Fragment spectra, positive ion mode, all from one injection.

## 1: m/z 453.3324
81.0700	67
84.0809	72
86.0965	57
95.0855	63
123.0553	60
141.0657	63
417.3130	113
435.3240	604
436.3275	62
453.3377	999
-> Not annotated. It comes off at 3.0 min.

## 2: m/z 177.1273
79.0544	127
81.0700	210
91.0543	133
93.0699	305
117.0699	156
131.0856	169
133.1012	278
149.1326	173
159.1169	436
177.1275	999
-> The ion is C12H17O+. It comes off at 3.1 min.
Peak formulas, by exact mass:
  79.0544: C6H7+ loss of C6H10O
  81.0700: C6H9+ loss of C6H8O
  91.0543: C7H7+ loss of C5H10O
  93.0699: C7H9+ loss of C5H8O
  117.0699: C9H9+ loss of C3H8O
  131.0856: C10H11+ loss of C2H6O
  133.1012: C10H13+ loss of C2H4O
  149.1326: C11H17+ loss of CO
  159.1169: C12H15+ loss of H2O
  177.1275: C12H17O+ (precursor)

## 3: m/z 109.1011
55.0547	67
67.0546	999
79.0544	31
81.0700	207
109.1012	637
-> The ion is C8H13+. It comes off at 3.1 min.
Peak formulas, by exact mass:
  55.0547: C4H7+ loss of C4H6
  67.0546: C5H7+ loss of C3H6
  81.0700: C6H9+ loss of C2H4
  109.1012: C8H13+ (precursor)

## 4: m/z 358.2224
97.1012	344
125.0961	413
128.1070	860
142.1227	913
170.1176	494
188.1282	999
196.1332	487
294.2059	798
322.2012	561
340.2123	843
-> The ion is C18H32NO6+. It comes off at 3.1 min.
Peak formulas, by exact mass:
  97.1012: C7H13+
  125.0961: C8H13O+
  128.1070: C7H14NO+
  142.1227: C8H16NO+
  170.1176: C9H16NO2+
  188.1282: C9H18NO3+
  196.1332: C11H18NO2+
  294.2059: C17H28NO3+ loss of CH2O2 + H2O
  322.2012: C18H28NO4+ loss of 2 H2O
  340.2123: C18H30NO5+ loss of H2O

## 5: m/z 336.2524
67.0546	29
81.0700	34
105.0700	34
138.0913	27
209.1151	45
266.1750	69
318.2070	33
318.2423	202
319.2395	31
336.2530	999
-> The ion is C20H34NO3+. It comes off at 3.1 min.
Peak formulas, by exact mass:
  67.0546: C5H7+
  81.0700: C6H9+
  105.0700: C8H9+
  138.0913: C8H12NO+
  266.1750: C15H24NO3+ loss of C5H10
  318.2423: C20H32NO2+ loss of H2O
  336.2530: C20H34NO3+ (precursor)

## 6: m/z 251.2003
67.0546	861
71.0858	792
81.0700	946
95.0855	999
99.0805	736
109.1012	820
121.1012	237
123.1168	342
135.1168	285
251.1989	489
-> The ion is C16H27O2+. It comes off at 3.1 min.
Peak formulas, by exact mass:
  67.0546: C5H7+
  71.0858: C5H11+
  81.0700: C6H9+
  95.0855: C7H11+
  99.0805: C6H11O+
  109.1012: C8H13+
  123.1168: C9H15+
  135.1168: C10H15+
  251.1989: C16H27O2+ (precursor)

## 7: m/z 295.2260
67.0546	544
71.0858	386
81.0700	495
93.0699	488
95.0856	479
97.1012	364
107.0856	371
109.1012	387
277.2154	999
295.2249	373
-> The ion is C18H31O3+. It comes off at 3.1 min.
Peak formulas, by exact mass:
  67.0546: C5H7+
  71.0858: C5H11+
  81.0700: C6H9+
  93.0699: C7H9+
  95.0856: C7H11+
  97.1012: C7H13+
  107.0856: C8H11+
  109.1012: C8H13+
  277.2154: C18H29O2+ loss of H2O
  295.2249: C18H31O3+ (precursor)

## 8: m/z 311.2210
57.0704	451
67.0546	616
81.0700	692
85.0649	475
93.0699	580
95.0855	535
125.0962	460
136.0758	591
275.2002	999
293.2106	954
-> The ion is C18H31O4+. It comes off at 3.1 min.
Peak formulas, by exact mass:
  57.0704: C4H9+
  67.0546: C5H7+
  81.0700: C6H9+
  85.0649: C5H9O+
  93.0699: C7H9+
  95.0855: C7H11+
  125.0962: C8H13O+
  275.2002: C18H27O2+ loss of 2 H2O
  293.2106: C18H29O3+ loss of H2O

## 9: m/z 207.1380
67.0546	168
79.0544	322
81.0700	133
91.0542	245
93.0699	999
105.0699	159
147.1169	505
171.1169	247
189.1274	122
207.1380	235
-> The ion is C13H19O2+. It comes off at 3.1 min.
Peak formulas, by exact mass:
  67.0546: C5H7+
  79.0544: C6H7+
  81.0700: C6H9+
  91.0542: C7H7+
  93.0699: C7H9+
  105.0699: C8H9+
  147.1169: C11H15+ loss of C2H4O2
  171.1169: C13H15+ loss of 2 H2O
  189.1274: C13H17O+ loss of H2O
  207.1380: C13H19O2+ (precursor)

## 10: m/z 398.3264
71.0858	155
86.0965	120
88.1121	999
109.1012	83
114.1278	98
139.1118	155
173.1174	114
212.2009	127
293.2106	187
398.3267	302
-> Best ion formula, uncertain: C23H44NO4+. It comes off at 3.1 min.
Peak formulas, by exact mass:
  71.0858: C5H11+
  86.0965: C5H12N+
  88.1121: C5H14N+
  109.1012: C8H13+
  114.1278: C7H16N+
  139.1118: C9H15O+
  173.1174: C9H17O3+
  212.2009: C13H26NO+
  398.3267: C23H44NO4+ (precursor)

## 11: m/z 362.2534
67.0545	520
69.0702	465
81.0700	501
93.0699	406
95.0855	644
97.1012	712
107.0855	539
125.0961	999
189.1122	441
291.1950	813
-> Ion C18H36NO6+, likely [M+NH4]+ of C18H32O6; structure open. It comes off at 3.2 min.
Peak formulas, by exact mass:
  67.0545: C5H7+
  69.0702: C5H9+
  81.0700: C6H9+
  93.0699: C7H9+
  95.0855: C7H11+
  97.1012: C7H13+
  107.0855: C8H11+
  125.0961: C8H13O+
  189.1122: C9H17O4+
  291.1950: C18H27O3+ loss of H9NO3

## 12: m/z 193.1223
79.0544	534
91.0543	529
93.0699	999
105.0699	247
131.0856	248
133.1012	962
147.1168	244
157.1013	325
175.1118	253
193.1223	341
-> The ion is C12H17O2+. It comes off at 3.2 min.
Peak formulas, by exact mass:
  79.0544: C6H7+
  91.0543: C7H7+
  93.0699: C7H9+
  105.0699: C8H9+ loss of C4H8O2
  131.0856: C10H11+ loss of C2H6O2
  133.1012: C10H13+ loss of C2H4O2
  147.1168: C11H15+ loss of CH2O2
  157.1013: C12H13+ loss of 2 H2O
  175.1118: C12H15O+ loss of H2O
  193.1223: C12H17O2+ (precursor)

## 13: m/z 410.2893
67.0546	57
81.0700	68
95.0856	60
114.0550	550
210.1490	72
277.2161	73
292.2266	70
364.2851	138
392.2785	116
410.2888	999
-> Ion C23H40NO5+, likely [M+H]+ of C23H39NO5; structure open. It comes off at 3.2 min.
Peak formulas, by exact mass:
  67.0546: C5H7+
  81.0700: C6H9+
  95.0856: C7H11+
  114.0550: C5H8NO2+
  210.1490: C12H20NO2+
  277.2161: C18H29O2+
  292.2266: C18H30NO2+
  364.2851: C22H38NO3+ loss of CH2O2
  392.2785: C23H38NO4+ loss of H2O
  410.2888: C23H40NO5+ (precursor)

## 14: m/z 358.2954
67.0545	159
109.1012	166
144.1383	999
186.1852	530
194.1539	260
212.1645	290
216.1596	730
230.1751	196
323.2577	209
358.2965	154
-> The ion is C20H40NO4+. It comes off at 3.2 min.
Peak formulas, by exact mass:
  67.0545: C5H7+
  109.1012: C8H13+
  186.1852: C11H24NO+
  194.1539: C12H20NO+
  212.1645: C12H22NO2+
  216.1596: C11H22NO3+
  230.1751: C12H24NO3+
  323.2577: C20H35O3+ loss of H2O + NH3
  358.2965: C20H40NO4+ (precursor)

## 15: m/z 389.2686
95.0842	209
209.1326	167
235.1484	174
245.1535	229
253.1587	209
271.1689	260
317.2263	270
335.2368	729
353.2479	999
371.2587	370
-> The ion is C24H37O4+. It comes off at 3.2 min.
Peak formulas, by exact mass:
  209.1326: C16H17+
  245.1535: C16H21O2+
  271.1689: C18H23O2+
  317.2263: C24H29+ loss of H8O4
  335.2368: C24H31O+ loss of 3 H2O
  353.2479: C24H33O2+ loss of 2 H2O
  371.2587: C24H35O3+ loss of H2O

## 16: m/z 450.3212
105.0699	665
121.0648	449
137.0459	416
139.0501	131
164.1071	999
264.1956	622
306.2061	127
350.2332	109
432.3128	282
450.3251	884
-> No confident match or formula. It comes off at 3.2 min.

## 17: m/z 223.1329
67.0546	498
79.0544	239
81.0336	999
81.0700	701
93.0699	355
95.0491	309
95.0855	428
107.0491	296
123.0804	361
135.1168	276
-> The ion is C13H19O3+. It comes off at 3.2 min.
Peak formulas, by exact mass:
  67.0546: C5H7+
  79.0544: C6H7+
  81.0336: C5H5O+
  81.0700: C6H9+
  93.0699: C7H9+
  95.0491: C6H7O+
  95.0855: C7H11+
  107.0491: C7H7O+
  123.0804: C8H11O+
  135.1168: C10H15+ loss of C3H4O3

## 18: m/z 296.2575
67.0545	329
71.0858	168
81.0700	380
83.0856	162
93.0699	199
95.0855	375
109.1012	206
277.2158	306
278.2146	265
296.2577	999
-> The ion is C18H34NO2+. It comes off at 3.2 min.
Peak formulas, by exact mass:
  67.0545: C5H7+
  71.0858: C5H11+
  81.0700: C6H9+
  83.0856: C6H11+
  93.0699: C7H9+
  95.0855: C7H11+
  109.1012: C8H13+
  296.2577: C18H34NO2+ (precursor)

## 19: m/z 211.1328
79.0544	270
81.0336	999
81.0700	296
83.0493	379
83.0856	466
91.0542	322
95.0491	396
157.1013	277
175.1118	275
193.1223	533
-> The ion is C12H19O3+. It comes off at 3.2 min.
Peak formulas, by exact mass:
  79.0544: C6H7+
  81.0336: C5H5O+
  81.0700: C6H9+
  83.0493: C5H7O+
  83.0856: C6H11+
  91.0542: C7H7+
  95.0491: C6H7O+
  157.1013: C12H13+ loss of 3 H2O
  175.1118: C12H15O+ loss of 2 H2O
  193.1223: C12H17O2+ loss of H2O

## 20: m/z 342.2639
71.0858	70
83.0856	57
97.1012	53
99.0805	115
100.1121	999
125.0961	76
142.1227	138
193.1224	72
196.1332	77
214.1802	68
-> The ion is C19H36NO4+. It comes off at 3.2 min.
Peak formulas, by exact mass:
  71.0858: C5H11+
  83.0856: C6H11+
  97.1012: C7H13+
  99.0805: C6H11O+
  100.1121: C6H14N+
  125.0961: C8H13O+
  142.1227: C8H16NO+
  196.1332: C11H18NO2+
  214.1802: C12H24NO2+

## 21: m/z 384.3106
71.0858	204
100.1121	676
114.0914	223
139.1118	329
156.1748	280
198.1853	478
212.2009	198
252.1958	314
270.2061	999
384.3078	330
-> The ion is C22H42NO4+. It comes off at 3.3 min.
Peak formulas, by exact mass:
  71.0858: C5H11+
  100.1121: C6H14N+
  114.0914: C6H12NO+
  139.1118: C9H15O+
  156.1748: C10H22N+
  198.1853: C12H24NO+
  212.2009: C13H26NO+
  252.1958: C15H26NO2+
  270.2061: C15H28NO3+
  384.3078: C22H42NO4+ (precursor)

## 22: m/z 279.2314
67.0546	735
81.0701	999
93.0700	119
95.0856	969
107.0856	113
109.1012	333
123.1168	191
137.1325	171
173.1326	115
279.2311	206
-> The ion is C18H31O2+. It comes off at 3.3 min.
Peak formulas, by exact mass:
  67.0546: C5H7+
  81.0701: C6H9+
  93.0700: C7H9+
  95.0856: C7H11+
  107.0856: C8H11+
  109.1012: C8H13+
  123.1168: C9H15+
  137.1325: C10H17+
  279.2311: C18H31O2+ (precursor)

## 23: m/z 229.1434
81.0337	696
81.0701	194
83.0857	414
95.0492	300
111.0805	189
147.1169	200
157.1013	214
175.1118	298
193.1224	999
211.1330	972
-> Ion C12H21O4+, likely [M+H]+ of C12H20O4; structure open. It comes off at 3.3 min.
Possible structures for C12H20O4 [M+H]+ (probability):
  9,12-Dioxo-dodecanoic acid, O=CCCC(=O)CCCCCCCC(=O)O, p=18%
  7-(3-hydroxy-6-oxabicyclo[3.1.0]hexan-2-yl)heptanoic acid, O=C(O)CCCCCCC1C(O)CC2OC21, p=4%
  something else, p=78%
Peak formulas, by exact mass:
  81.0337: C5H5O+
  81.0701: C6H9+
  83.0857: C6H11+
  95.0492: C6H7O+
  111.0805: C7H11O+
  147.1169: C11H15+ loss of CH6O4
  157.1013: C12H13+ loss of H8O4
  175.1118: C12H15O+ loss of 3 H2O
  193.1224: C12H17O2+ loss of 2 H2O
  211.1330: C12H19O3+ loss of H2O

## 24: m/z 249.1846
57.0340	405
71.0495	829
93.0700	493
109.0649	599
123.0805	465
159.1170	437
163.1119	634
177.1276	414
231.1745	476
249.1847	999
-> The ion is C16H25O2+. It comes off at 3.3 min.
Peak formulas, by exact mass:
  57.0340: C3H5O+
  71.0495: C4H7O+
  93.0700: C7H9+
  109.0649: C7H9O+
  123.0805: C8H11O+
  159.1170: C12H15+ loss of C4H10O2
  163.1119: C11H15O+ loss of C5H10O
  177.1276: C12H17O+ loss of C4H8O
  231.1745: C16H23O+ loss of H2O
  249.1847: C16H25O2+ (precursor)

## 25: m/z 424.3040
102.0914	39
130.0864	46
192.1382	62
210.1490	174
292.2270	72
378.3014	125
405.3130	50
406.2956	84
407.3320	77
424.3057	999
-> Best ion formula, uncertain: C24H42NO5+. It comes off at 3.3 min.
Peak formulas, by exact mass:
  102.0914: C5H12NO+
  130.0864: C6H12NO2+
  192.1382: C12H18NO+
  210.1490: C12H20NO2+
  292.2270: C18H30NO2+
  378.3014: C23H40NO3+ loss of CH2O2
  406.2956: C24H40NO4+ loss of H2O
  424.3057: C24H42NO5+ (precursor)

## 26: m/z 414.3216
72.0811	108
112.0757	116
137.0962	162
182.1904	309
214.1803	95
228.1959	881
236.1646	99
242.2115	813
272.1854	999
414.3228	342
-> Ion C23H44NO5+, likely [M]+ of C23H44NO5; structure open. It comes off at 3.3 min.
Peak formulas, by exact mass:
  72.0811: C4H10N+
  112.0757: C6H10NO+
  137.0962: C9H13O+
  182.1904: C12H24N+
  214.1803: C12H24NO2+
  228.1959: C13H26NO2+
  242.2115: C14H28NO2+
  272.1854: C14H26NO4+
  414.3228: C23H44NO5+ (precursor)

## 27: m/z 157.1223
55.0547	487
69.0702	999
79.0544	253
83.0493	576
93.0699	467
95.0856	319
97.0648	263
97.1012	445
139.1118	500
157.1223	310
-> Ion C9H17O2+, likely [M+H]+ of C9H16O2; structure open. Likely class: Lactones. It comes off at 3.3 min.
Possible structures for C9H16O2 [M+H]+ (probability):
  Delta-nonalactone, CCCCC1CCCC(=O)O1, p=28%
  -Nonanolactone, CCCCCC1CCC(=O)O1, p=14%
  3-Methyl-4-octanolide, CCCCC1OC(=O)CC1C, p=5%
  4-Hydroxynonenal, CCCCCC(O)C=CC=O, p=3%
  something else, p=50%
Peak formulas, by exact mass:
  55.0547: C4H7+
  69.0702: C5H9+ loss of C4H8O2
  79.0544: C6H7+ loss of C3H10O2
  83.0493: C5H7O+ loss of C4H10O
  93.0699: C7H9+ loss of C2H8O2
  95.0856: C7H11+ loss of C2H6O2
  97.0648: C6H9O+ loss of C3H8O
  97.1012: C7H13+ loss of C2H4O2
  139.1118: C9H15O+ loss of H2O
  157.1223: C9H17O2+ (precursor)

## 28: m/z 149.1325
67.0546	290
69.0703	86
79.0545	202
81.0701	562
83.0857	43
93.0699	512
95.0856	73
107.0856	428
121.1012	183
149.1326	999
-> The ion is C11H17+. It comes off at 3.3 min.
Peak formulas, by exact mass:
  67.0546: C5H7+ loss of C6H10
  69.0703: C5H9+ loss of C6H8
  79.0545: C6H7+ loss of C5H10
  81.0701: C6H9+ loss of C5H8
  83.0857: C6H11+ loss of C5H6
  93.0699: C7H9+ loss of C4H8
  95.0856: C7H11+ loss of C4H6
  107.0856: C8H11+ loss of C3H6
  149.1326: C11H17+ (precursor)

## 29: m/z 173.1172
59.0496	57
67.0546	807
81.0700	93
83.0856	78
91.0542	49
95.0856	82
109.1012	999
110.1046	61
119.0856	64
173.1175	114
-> The ion is C9H17O3+. It comes off at 3.3 min.
Peak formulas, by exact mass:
  59.0496: C3H7O+
  67.0546: C5H7+
  81.0700: C6H9+ loss of C3H8O3
  83.0856: C6H11+ loss of C3H6O3
  91.0542: C7H7+ loss of C2H10O3
  95.0856: C7H11+ loss of C2H6O3
  109.1012: C8H13+ loss of CH2O2 + H2O
  119.0856: C9H11+ loss of 3 H2O
  173.1175: C9H17O3+ (precursor)

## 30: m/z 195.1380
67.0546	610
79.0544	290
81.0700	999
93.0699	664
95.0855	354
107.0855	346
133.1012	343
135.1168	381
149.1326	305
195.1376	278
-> The ion is C12H19O2+. It comes off at 3.3 min.
Peak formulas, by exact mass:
  67.0546: C5H7+
  79.0544: C6H7+
  81.0700: C6H9+
  93.0699: C7H9+
  95.0855: C7H11+
  107.0855: C8H11+ loss of C4H8O2
  133.1012: C10H13+ loss of C2H6O2
  135.1168: C10H15+ loss of C2H4O2
  149.1326: C11H17+ loss of CH2O2
  195.1376: C12H19O2+ (precursor)

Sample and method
Source given for the study: environmental samples
Acquired on: Q Exactive
Preparation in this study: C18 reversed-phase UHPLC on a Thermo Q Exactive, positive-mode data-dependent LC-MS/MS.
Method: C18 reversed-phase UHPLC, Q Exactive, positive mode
Dataset: EMP 500 Metabolomics
